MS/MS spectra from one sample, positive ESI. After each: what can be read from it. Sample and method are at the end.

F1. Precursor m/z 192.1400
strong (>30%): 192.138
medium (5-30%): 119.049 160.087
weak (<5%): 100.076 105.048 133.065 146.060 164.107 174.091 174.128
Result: The ion is C12H18NO+. Class: Benzene and substituted derivatives. It comes off at 1.6 min.
Peak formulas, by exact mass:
  192.138 = precursor
  174.128 = C12H16N+
  164.107 = C10H14NO+
  133.065 = C9H9O+
  119.049 = C8H7O+
  100.076 = C5H10NO+

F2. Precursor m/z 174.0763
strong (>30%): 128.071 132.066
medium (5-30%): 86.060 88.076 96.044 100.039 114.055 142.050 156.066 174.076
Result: Likely formula C7H11NO4 ([M+H]+, ion C7H12NO4+). Class: Carboxylic acids and derivatives. It comes off at 1.7 min.
Peak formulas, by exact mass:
  174.076 = precursor
  156.066 = C7H10NO3+
  142.050 = C6H8NO3+
  132.066 = C5H10NO3+
  128.071 = C6H10NO2+
  114.055 = C5H8NO2+
  100.039 = C4H6NO2+
  96.044 = C5H6NO+
  88.076 = C4H10NO+
  86.060 = C4H8NO+

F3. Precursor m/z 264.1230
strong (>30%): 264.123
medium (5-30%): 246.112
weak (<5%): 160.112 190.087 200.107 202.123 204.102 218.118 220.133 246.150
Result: The ion is C14H18NO4+. It comes off at 1.8 min.
Peak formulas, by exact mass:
  264.123 = precursor
  246.112 = C14H16NO3+
  220.133 = C13H18NO2+
  218.118 = C13H16NO2+
  204.102 = C12H14NO2+
  202.123 = C13H16NO+
  200.107 = C13H14NO+
  190.087 = C11H12NO2+
  160.112 = C11H14N+

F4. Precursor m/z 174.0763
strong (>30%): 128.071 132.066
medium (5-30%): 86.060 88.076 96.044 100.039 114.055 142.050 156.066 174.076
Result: Likely formula C7H11NO4 ([M+H]+, ion C7H12NO4+). Class: Carboxylic acids and derivatives. It comes off at 1.8 min.
Peak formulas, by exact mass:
  174.076 = precursor
  156.066 = C7H10NO3+
  142.050 = C6H8NO3+
  132.066 = C5H10NO3+
  128.071 = C6H10NO2+
  114.055 = C5H8NO2+
  100.039 = C4H6NO2+
  96.044 = C5H6NO+
  88.076 = C4H10NO+
  86.060 = C4H8NO+

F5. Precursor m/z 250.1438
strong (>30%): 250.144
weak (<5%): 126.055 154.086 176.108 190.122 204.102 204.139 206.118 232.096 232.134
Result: The ion is C14H20NO3+. It comes off at 1.8 min.
Peak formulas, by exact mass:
  250.144 = precursor
  232.134 = C14H18NO2+
  206.118 = C12H16NO2+
  204.139 = C13H18NO+
  204.102 = C12H14NO2+
  190.122 = C12H16NO+
  176.108 = C11H14NO+
  154.086 = C8H12NO2+
  126.055 = C6H8NO2+

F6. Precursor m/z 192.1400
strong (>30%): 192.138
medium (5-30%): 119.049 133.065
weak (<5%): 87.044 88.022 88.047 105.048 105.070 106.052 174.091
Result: The ion is C12H18NO+. Class: Benzene and substituted derivatives. It comes off at 1.8 min.
Peak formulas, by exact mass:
  192.138 = precursor
  133.065 = C9H9O+
  119.049 = C8H7O+
  105.070 = C8H9+

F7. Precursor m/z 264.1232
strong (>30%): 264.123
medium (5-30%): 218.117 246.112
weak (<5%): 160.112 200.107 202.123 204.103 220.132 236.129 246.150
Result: The ion is C14H18NO4+. It comes off at 1.9 min.
Peak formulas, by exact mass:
  264.123 = precursor
  246.112 = C14H16NO3+
  236.129 = C13H18NO3+
  220.132 = C13H18NO2+
  218.117 = C13H16NO2+
  204.103 = C12H14NO2+
  202.123 = C13H16NO+
  200.107 = C13H14NO+
  160.112 = C11H14N+

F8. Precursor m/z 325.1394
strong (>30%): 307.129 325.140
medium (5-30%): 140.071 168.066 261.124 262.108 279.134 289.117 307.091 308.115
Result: The ion is C15H21N2O6+. It comes off at 1.9 min.
Peak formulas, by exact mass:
  325.140 = precursor
  307.129 = C15H19N2O5+
  289.117 = C15H17N2O4+
  279.134 = C14H19N2O4+
  262.108 = C14H16NO4+
  261.124 = C14H17N2O3+
  168.066 = C8H10NO3+
  140.071 = C7H10NO2+

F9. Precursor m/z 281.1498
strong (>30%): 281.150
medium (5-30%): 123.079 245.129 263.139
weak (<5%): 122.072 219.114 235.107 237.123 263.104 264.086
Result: The ion is C14H21N2O4+. It comes off at 1.9 min.
Peak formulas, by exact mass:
  281.150 = precursor
  263.139 = C14H19N2O3+
  245.129 = C14H17N2O2+
  237.123 = C12H17N2O3+
  235.107 = C12H15N2O3+
Chance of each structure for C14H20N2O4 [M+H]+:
  NCCCC(NC(Cc1ccccc1)C(=O)O)C(=O)O: 0.16
  2,5-bis(propylamino)terephthalic acid, CCCNc1cc(C(=O)O)c(NCCC)cc1C(=O)O: 0.09
  other: 0.75

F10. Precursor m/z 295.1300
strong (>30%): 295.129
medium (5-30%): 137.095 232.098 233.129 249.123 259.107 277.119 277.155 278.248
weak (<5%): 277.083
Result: The ion is C14H19N2O5+. It comes off at 2.0 min.
Peak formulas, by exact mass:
  295.129 = precursor
  277.119 = C14H17N2O4+
  249.123 = C13H17N2O3+
  233.129 = C13H17N2O2+
  232.098 = C13H14NO3+

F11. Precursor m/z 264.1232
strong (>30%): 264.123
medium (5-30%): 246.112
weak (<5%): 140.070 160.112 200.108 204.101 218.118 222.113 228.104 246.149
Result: The ion is C14H18NO4+. It comes off at 2.0 min.
Peak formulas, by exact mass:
  264.123 = precursor
  246.112 = C14H16NO3+
  222.113 = C12H16NO3+
  218.118 = C13H16NO2+
  200.108 = C13H14NO+
  160.112 = C11H14N+
  140.070 = C7H10NO2+

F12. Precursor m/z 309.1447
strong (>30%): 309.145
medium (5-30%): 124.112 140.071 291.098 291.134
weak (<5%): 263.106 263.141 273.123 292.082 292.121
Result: The ion is C15H21N2O5+. It comes off at 2.0 min.
Peak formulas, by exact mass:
  309.145 = precursor
  291.134 = C15H19N2O4+
  273.123 = C15H17N2O3+
  140.071 = C7H10NO2+
  124.112 = C8H14N+

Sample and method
Source given for the study: environmental samples
Acquired on: Q Exactive
Preparation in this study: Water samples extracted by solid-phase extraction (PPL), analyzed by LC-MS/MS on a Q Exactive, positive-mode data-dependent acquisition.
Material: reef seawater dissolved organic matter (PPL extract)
Setting: coral reef, Moorea
Extract: solid-phase extraction (PPL)
Title: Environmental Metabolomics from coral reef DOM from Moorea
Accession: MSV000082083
